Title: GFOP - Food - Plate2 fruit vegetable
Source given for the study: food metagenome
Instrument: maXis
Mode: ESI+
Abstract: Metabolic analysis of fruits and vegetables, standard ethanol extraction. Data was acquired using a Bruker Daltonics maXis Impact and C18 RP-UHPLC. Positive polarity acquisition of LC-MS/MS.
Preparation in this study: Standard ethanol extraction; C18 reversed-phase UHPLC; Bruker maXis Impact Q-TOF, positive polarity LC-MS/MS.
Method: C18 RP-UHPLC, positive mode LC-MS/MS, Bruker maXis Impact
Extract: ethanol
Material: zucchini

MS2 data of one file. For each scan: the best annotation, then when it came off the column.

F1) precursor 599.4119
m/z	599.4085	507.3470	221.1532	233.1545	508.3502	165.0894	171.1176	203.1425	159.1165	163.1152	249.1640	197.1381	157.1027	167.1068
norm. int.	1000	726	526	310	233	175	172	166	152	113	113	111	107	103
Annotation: Ion formula C40H55O4+; adduct and structure open. Eluted at 6.8 min.
Fragment ions: m/z 599.4085 C40H55O4+ (precursor); m/z 507.3470 C33H47O4+ (C7H8 lost); m/z 249.1640 C19H21+; m/z 233.1545 C15H21O2+; m/z 221.1532 C14H21O2+; m/z 203.1425 C14H19O+; m/z 171.1176 C13H15+; m/z 167.1068 C10H15O2+; m/z 159.1165 C12H15+

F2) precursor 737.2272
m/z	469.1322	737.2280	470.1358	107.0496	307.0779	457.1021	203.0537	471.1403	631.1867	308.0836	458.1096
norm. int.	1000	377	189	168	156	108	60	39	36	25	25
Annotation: Likely formula C32H42O18 ([M+Na]+, ion C32H42NaO18+). Likely class: Organooxygen compounds. Eluted at 3.9 min.
Fragment ions: m/z 737.2280 C32H42NaO18+ (precursor); m/z 457.1021 C12H25O18+; m/z 307.0779 C13H16NaO7+; m/z 203.0537 C6H12NaO6+; m/z 107.0496 C7H7O+

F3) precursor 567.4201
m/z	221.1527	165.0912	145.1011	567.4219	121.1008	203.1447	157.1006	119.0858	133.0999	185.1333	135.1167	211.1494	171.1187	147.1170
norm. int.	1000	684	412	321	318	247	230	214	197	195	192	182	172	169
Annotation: Ion formula C40H55O2+; adduct and structure open. Likely class: Prenol lipids. Eluted at 9.4 min.
Fragment ions: m/z 567.4219 C40H55O2+ (precursor); m/z 221.1527 C14H21O2+; m/z 211.1494 C16H19+; m/z 185.1333 C14H17+; m/z 165.0912 C10H13O2+; m/z 157.1006 C12H13+; m/z 147.1170 C11H15+; m/z 145.1011 C11H13+; m/z 135.1167 C10H15+; m/z 121.1008 C9H13+; m/z 119.0858 C9H11+
Candidates for C40H54O2 [M+H]+, with the chance of each: CC(C=CC=C(C)C=CC1=C(C)CC(O)CC1(C)C)=CC=CC=C(C)C=CC=C(C)C=CC1C(C)=CC(=O)CC1(C)C: 13%; something else: 87%

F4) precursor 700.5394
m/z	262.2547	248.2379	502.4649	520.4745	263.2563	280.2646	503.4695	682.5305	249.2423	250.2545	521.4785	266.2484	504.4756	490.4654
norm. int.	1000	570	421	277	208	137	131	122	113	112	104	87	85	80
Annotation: Lipid HexCer 33:2;O3 (C39H73NO9, [M+H]+); chains and positions are not fixed. Eluted at 9.7 min.
Fragment ions: m/z 520.4745 C33H62NO3+; m/z 504.4756 C33H62NO2+; m/z 502.4649 C33H60NO2+; m/z 490.4654 C32H60NO2+; m/z 280.2646 C18H34NO+; m/z 266.2484 C17H32NO+; m/z 262.2547 C18H32N+; m/z 250.2545 C17H32N+; m/z 248.2379 C17H30N+

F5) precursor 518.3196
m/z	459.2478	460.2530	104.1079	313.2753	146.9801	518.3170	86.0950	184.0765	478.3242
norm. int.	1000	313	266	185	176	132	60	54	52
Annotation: Lipid LPC 16:0 (C24H50NO7P, [M+Na]+); chains and positions are not fixed. Eluted at 7.0 min.
Fragment ions: m/z 518.3170 C24H50NNaO7P+ (precursor); m/z 459.2478 C21H41NaO7P+ (C3H9N lost); m/z 313.2753 C19H37O3+; m/z 184.0765 C12H10NO+; m/z 104.1079 C5H14NO+

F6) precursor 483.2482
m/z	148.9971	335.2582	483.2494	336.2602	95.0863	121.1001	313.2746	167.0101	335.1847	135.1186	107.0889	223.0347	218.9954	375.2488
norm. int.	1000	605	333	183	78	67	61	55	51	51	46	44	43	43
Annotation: Likely formula C23H41O7P ([M+Na]+, ion C23H41NaO7P+). Eluted at 7.1 min.
Fragment ions: m/z 483.2494 C23H41NaO7P+ (precursor); m/z 313.2746 C19H37O3+; m/z 223.0347 C5H13NaO6P+; m/z 148.9971 C2H7NaO4P+; m/z 95.0863 C7H11+
Candidates for C23H41O7P [M+Na]+, with the chance of each: CCC=CCC=CCC=CCCCCCCCC(=O)OCC(O)COP(=O)(O)OCC: 43%; CCC=CCC=CCC=CCCCCCCCC(=O)OC(CO)COP(=O)(O)OCC (in silico): 3%; something else: 54%

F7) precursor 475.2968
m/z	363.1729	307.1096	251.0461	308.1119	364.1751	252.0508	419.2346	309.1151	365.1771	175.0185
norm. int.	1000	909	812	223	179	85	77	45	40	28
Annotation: Likely formula C28H43O4P ([M+H]+, ion C28H44O4P+). Likely class: Organic phosphoric acids and derivatives. Eluted at 8.4 min.
Fragment ions: m/z 419.2346 C24H36O4P+ (C4H8 lost); m/z 363.1729 C20H28O4P+; m/z 307.1096 C16H20O4P+; m/z 251.0461 C12H12O4P+
Candidates for C28H43O4P [M+H]+, with the chance of each: bis(2,4-ditert-butylphenyl) hydrogen phosphate, CC(C)(C)c1ccc(OP(=O)(O)Oc2ccc(C(C)(C)C)cc2C(C)(C)C)c(C(C)(C)C)c1: 30%; bis(2,6-ditert-butylphenyl) hydrogen phosphate, CC(C)(C)c1cccc(C(C)(C)C)c1OP(=O)(O)Oc1c(C(C)(C)C)cccc1C(C)(C)C: 7%; CC(C)(C)CC(C)(C)c1ccc(OP(=O)(O)Oc2ccc(C(C)(C)CC(C)(C)C)cc2)cc1: 4%; bis(3,5-ditert-butylphenyl) hydrogen phosphate, CC(C)(C)c1cc(OP(=O)(O)Oc2cc(C(C)(C)C)cc(C(C)(C)C)c2)cc(C(C)(C)C)c1: 3%; something else: 56%

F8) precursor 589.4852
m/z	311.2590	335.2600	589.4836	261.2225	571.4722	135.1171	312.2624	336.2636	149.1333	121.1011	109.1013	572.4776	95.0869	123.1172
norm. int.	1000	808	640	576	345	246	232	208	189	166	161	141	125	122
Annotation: Likely formula C37H64O5 ([M+H]+, ion C37H65O5+). Eluted at 9.8 min.
Fragment ions: m/z 589.4836 C37H65O5+ (precursor); m/z 571.4722 C37H63O4+ (H2O lost); m/z 335.2600 C21H35O3+; m/z 311.2590 C19H35O3+; m/z 261.2225 C18H29O+; m/z 149.1333 C11H17+; m/z 135.1171 C10H15+; m/z 123.1172 C9H15+; m/z 121.1011 C9H13+; m/z 109.1013 C8H13+

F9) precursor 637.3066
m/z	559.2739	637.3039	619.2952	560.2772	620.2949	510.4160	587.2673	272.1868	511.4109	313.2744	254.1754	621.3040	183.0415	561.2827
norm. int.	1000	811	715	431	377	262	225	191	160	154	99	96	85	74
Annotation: Likely formula C37H40N4O6 ([M+H]+, ion C37H41N4O6+). Likely class: Tetrapyrroles and derivatives. Eluted at 9.5 min.
Fragment ions: m/z 637.3039 C37H41N4O6+ (precursor); m/z 619.2952 C37H39N4O5+ (H2O lost); m/z 587.2673 C36H35N4O4+ (CH6O2 lost); m/z 559.2739 C35H35N4O3+ (C2H6O3 lost); m/z 272.1868 C14H26NO4+; m/z 254.1754 C14H24NO3+

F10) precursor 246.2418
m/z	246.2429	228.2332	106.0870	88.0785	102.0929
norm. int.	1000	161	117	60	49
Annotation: Ion formula C14H32NO2+; adduct and structure open. Eluted at 5.0 min.
Fragment ions: m/z 246.2429 C14H32NO2+ (precursor); m/z 228.2332 C14H30NO+ (H2O lost)

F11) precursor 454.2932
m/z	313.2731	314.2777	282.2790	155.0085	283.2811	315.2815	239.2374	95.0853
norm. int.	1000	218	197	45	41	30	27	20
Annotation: Lipid: LPE 16:0 (C21H44NO7P, [M+H]+). Eluted at 7.0 min.
Fragment ions: m/z 313.2731 C19H37O3+; m/z 282.2790 C18H36NO+

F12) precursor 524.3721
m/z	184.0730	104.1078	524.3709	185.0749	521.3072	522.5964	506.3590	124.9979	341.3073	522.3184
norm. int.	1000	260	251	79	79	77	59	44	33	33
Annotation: Lipid: LPC 18:0 (C26H54NO7P, [M+H]+). Eluted at 7.7 min.
Fragment ions: m/z 524.3709 C26H55NO7P+ (precursor); m/z 506.3590 C26H53NO6P+ (H2O lost); m/z 184.0730 C5H15NO4P+; m/z 104.1078 C5H14NO+

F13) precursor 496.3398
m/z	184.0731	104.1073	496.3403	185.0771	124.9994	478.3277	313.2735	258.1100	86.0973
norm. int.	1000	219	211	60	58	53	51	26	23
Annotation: lysophosphatidylcholine; LPC 16:0; C24H50NO7P; [M+H]+. Eluted at 7.0 min.
Fragment ions: m/z 496.3403 C24H51NO7P+ (precursor); m/z 478.3277 C24H49NO6P+ (H2O lost); m/z 313.2735 C19H37O3+; m/z 184.0731 C5H15NO4P+; m/z 124.9994 C2H6O4P+; m/z 104.1073 C5H14NO+

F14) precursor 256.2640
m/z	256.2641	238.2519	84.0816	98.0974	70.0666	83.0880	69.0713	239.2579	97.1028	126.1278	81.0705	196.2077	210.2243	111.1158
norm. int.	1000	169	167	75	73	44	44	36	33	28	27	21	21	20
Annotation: Likely formula C16H33NO ([M+H]+, ion C16H34NO+). Eluted at 9.3 min.
Fragment ions: m/z 256.2641 C16H34NO+ (precursor); m/z 238.2519 C16H32N+ (H2O lost); m/z 126.1278 C8H16N+; m/z 98.0974 C6H12N+; m/z 84.0816 C5H10N+; m/z 81.0705 C6H9+

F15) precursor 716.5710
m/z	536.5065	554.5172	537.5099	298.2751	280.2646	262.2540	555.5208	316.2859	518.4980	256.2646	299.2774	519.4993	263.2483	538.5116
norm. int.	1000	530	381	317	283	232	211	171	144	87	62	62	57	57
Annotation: Likely formula C40H77NO9 ([M+H]+, ion C40H78NO9+). Likely class: Fatty Acyls. Eluted at 9.9 min.
Fragment ions: m/z 554.5172 C34H68NO4+; m/z 536.5065 C34H66NO3+; m/z 316.2859 C18H38NO3+; m/z 298.2751 C18H36NO2+; m/z 280.2646 C18H34NO+; m/z 262.2540 C18H32N+; m/z 256.2646 C16H34NO+

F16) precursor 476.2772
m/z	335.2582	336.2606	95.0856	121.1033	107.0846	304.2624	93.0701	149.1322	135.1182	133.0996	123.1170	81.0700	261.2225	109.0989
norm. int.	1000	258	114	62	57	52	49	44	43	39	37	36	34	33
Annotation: lysophosphatidylethanolamine; LPE 18:3; C23H42NO7P; [M+H]+. Eluted at 6.4 min.
Fragment ions: m/z 335.2582 C21H35O3+; m/z 304.2624 C20H34NO+; m/z 149.1322 C11H17+; m/z 95.0856 C7H11+; m/z 93.0701 C7H9+

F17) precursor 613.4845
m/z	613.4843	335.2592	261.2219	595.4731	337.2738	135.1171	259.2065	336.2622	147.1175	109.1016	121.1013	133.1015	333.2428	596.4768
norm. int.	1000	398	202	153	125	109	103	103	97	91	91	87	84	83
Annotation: Ion formula C39H65O5+; adduct and structure open. Likely class: Glycerolipids. Eluted at 9.6 min.
Fragment ions: m/z 613.4843 C39H65O5+ (precursor); m/z 595.4731 C39H63O4+ (H2O lost); m/z 337.2738 C21H37O3+; m/z 335.2592 C21H35O3+; m/z 333.2428 C21H33O3+; m/z 261.2219 C18H29O+; m/z 259.2065 C18H27O+; m/z 147.1175 C11H15+; m/z 135.1171 C10H15+; m/z 133.1015 C10H13+; m/z 121.1013 C9H13+; m/z 109.1016 C8H13+

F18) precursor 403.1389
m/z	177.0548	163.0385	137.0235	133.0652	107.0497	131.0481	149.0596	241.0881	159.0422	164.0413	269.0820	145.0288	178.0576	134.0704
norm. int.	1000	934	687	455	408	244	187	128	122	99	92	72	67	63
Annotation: Likely formula C21H22O8 ([M+H]+, ion C21H23O8+). Eluted at 3.9 min.
Fragment ions: m/z 269.0820 C16H13O4+; m/z 177.0548 C10H9O3+; m/z 163.0385 C9H7O3+; m/z 149.0596 C9H9O2+; m/z 145.0288 C9H5O2+; m/z 137.0235 C7H5O3+; m/z 133.0652 C9H9O+; m/z 107.0497 C7H7O+

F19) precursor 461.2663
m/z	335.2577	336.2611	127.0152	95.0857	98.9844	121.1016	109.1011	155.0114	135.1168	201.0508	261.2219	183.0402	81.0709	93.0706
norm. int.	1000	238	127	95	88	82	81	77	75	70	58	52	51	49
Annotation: Likely formula C23H41O7P ([M+H]+, ion C23H42O7P+). Eluted at 7.1 min.
Fragment ions: m/z 335.2577 C21H35O3+; m/z 261.2219 C18H29O+; m/z 155.0114 C3H8O5P+; m/z 135.1168 C10H15+; m/z 127.0152 C2H8O4P+; m/z 121.1016 C9H13+; m/z 109.1011 C8H13+; m/z 98.9844 H4O4P+; m/z 95.0857 C7H11+; m/z 93.0706 C7H9+; m/z 81.0709 C6H9+
Candidates for C23H41O7P [M+H]+, with the chance of each: CCC=CCC=CCC=CCCCCCCCC(=O)OCC(O)COP(=O)(O)OCC: 44%; CCC=CCC=CCC=CCCCCCCCC(=O)OC(CO)COP(=O)(O)OCC (in silico): 4%; something else: 52%

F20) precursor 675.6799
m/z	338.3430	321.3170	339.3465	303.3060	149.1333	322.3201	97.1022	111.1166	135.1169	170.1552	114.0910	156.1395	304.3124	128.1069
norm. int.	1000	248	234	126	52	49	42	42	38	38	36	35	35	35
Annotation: Ion formula C44H87N2O2+; adduct and structure open. Likely class: Fatty Acyls. Eluted at 9.8 min.
Fragment ions: m/z 338.3430 C22H44NO+; m/z 321.3170 C22H41O+; m/z 303.3060 C22H39+; m/z 149.1333 C11H17+; m/z 111.1166 C8H15+; m/z 97.1022 C7H13+

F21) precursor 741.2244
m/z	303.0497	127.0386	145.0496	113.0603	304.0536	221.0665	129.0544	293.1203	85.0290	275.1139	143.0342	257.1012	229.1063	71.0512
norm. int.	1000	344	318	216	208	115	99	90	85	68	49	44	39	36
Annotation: Ion formula C33H41O19+; adduct and structure open. Likely class: Flavonoids. Eluted at 4.4 min.
Fragment ions: m/z 303.0497 C15H11O7+; m/z 275.1139 C12H19O7+; m/z 257.1012 C12H17O6+; m/z 221.0665 C8H13O7+; m/z 145.0496 C6H9O4+; m/z 143.0342 C6H7O4+; m/z 129.0544 C6H9O3+; m/z 127.0386 C6H7O3+; m/z 113.0603 C6H9O2+; m/z 85.0290 C4H5O2+

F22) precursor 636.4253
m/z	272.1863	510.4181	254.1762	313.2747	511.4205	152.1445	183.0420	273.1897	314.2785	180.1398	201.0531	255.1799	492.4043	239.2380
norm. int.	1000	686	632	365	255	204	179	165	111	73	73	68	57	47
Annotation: Likely formula C32H62NO9P ([M+H]+, ion C32H63NO9P+). Likely class: Glycerophospholipids. Eluted at 9.5 min.
Fragment ions: m/z 510.4181 C30H56NO5+; m/z 492.4043 C30H54NO4+; m/z 313.2747 C19H37O3+; m/z 272.1863 C14H26NO4+; m/z 254.1762 C14H24NO3+; m/z 239.2380 C16H31O+; m/z 201.0531 C5H14O6P+; m/z 183.0420 C5H12O5P+; m/z 152.1445 C10H18N+

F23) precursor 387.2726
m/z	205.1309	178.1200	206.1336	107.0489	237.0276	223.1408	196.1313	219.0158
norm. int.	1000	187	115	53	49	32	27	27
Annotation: Ion formula C20H36N4NaO2+; adduct and structure open. Eluted at 4.1 min.
Fragment ions: m/z 205.1309 C10H18N2NaO+; m/z 178.1200 C9H17NNaO+; m/z 107.0489 C7H7O+

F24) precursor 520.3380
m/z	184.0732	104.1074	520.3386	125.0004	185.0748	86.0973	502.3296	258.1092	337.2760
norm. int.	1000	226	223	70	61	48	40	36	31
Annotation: Level 3: LPC 18:2 | C26H50NO7P | [M+H]+. The chain is known only by its carbons and double bonds. Eluted at 6.8 min.
Fragment ions: m/z 520.3386 C26H51NO7P+ (precursor); m/z 184.0732 C5H15NO4P+; m/z 125.0004 C2H6O4P+; m/z 104.1074 C5H14NO+; m/z 86.0973 C5H12N+

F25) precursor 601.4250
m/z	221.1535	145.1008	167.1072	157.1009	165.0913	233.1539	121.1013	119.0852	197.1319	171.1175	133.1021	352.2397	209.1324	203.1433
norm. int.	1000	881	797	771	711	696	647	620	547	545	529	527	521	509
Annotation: Ion formula C40H57O4+; adduct and structure open. Eluted at 8.4 min.
Fragment ions: m/z 352.2397 C24H32O2+•; m/z 233.1539 C15H21O2+; m/z 221.1535 C14H21O2+; m/z 209.1324 C16H17+; m/z 203.1433 C14H19O+; m/z 197.1319 C15H17+; m/z 171.1175 C13H15+; m/z 167.1072 C10H15O2+; m/z 165.0913 C10H13O2+; m/z 157.1009 C12H13+; m/z 145.1008 C11H13+; m/z 133.1021 C10H13+; m/z 121.1013 C9H13+; m/z 119.0852 C9H11+

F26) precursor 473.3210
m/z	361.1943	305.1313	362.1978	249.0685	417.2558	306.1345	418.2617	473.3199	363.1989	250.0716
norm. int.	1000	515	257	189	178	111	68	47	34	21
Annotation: Likely formula C29H45O3P ([M+H]+, ion C29H46O3P+). Likely class: Benzene and substituted derivatives. Eluted at 9.8 min.
Fragment ions: m/z 473.3199 C29H46O3P+ (precursor); m/z 417.2558 C25H38O3P+ (C4H8 lost); m/z 361.1943 C21H30O3P+; m/z 305.1313 C17H22O3P+; m/z 249.0685 C13H14O3P+
Candidates for C29H45O3P [M+H]+, with the chance of each: CC(C)(C)c1ccc(OP(C)(=O)Oc2ccc(C(C)(C)C)cc2C(C)(C)C)c(C(C)(C)C)c1: 25%; bis(2,4-ditert-butylphenyl) methyl phosphite, COP(Oc1ccc(C(C)(C)C)cc1C(C)(C)C)Oc1ccc(C(C)(C)C)cc1C(C)(C)C: 14%; Cc1cc(C(C)(C)C)c(OP(O)Oc2ccc(C(C)(C)C)cc2C(C)(C)C)c(C(C)(C)C)c1: 11%; something else: 50%

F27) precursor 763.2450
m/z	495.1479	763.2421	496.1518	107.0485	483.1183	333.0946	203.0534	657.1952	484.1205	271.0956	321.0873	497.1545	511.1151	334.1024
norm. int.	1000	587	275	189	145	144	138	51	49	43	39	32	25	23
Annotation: Likely formula C34H44O18 ([M+Na]+, ion C34H44NaO18+). Likely class: Organooxygen compounds. Eluted at 4.1 min.
Fragment ions: m/z 763.2421 C34H44NaO18+ (precursor); m/z 483.1183 C14H27O18+; m/z 333.0946 C15H18NaO7+; m/z 203.0534 C6H12NaO6+; m/z 107.0485 C7H7O+

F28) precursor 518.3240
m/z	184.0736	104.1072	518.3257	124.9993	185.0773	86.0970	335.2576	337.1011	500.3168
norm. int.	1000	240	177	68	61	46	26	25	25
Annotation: Lipid: LPC 18:3 (C26H48NO7P, [M+H]+). Eluted at 6.5 min.
Fragment ions: m/z 518.3257 C26H49NO7P+ (precursor); m/z 184.0736 C5H15NO4P+; m/z 124.9993 C2H6O4P+; m/z 104.1072 C5H14NO+; m/z 86.0970 C5H12N+
